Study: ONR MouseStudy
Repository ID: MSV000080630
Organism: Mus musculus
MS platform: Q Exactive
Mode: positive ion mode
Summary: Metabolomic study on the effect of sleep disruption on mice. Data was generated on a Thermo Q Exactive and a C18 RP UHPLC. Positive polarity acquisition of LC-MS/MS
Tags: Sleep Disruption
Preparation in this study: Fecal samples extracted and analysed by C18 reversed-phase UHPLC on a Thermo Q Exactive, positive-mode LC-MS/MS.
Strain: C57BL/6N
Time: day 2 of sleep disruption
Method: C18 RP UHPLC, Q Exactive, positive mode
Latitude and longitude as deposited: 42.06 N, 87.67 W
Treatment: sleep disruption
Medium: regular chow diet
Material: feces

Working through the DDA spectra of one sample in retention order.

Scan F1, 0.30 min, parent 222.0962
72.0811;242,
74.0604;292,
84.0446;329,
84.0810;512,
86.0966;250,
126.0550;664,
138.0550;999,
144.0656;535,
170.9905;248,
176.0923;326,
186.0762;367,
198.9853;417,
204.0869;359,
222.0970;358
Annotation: Fragments: 144.0656 C6H10NO3+, 138.0550 C7H8NO2+, 126.0550 C6H8NO2+, 84.0810 C5H10N+. Ion C8H16NO6+, likely [M+H]+ of C8H15NO6; structure open. Likely class: Organooxygen compounds.

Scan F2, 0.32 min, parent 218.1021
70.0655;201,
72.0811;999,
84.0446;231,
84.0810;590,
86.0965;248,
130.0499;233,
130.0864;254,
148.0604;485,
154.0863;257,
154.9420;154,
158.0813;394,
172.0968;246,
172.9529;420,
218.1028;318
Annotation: Fragment formulas: 158.0813 C7H12NO3+, 154.0863 C8H12NO2+, 148.0604 C5H10NO4+, 130.0864 C6H12NO2+, 84.0810 C5H10N+, 72.0811 C4H10N+. Composition C9H16NO5+; not identified further. Likely class: Carboxylic acids and derivatives.

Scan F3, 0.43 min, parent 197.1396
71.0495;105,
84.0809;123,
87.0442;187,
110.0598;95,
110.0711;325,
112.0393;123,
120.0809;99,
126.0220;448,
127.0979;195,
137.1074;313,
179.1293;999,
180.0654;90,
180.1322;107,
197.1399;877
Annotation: Fragments: 179.1293 C9H15N4+, 137.1074 C8H13N2+, 110.0711 C5H8N3+. Composition C9H17N4O+; not identified further.
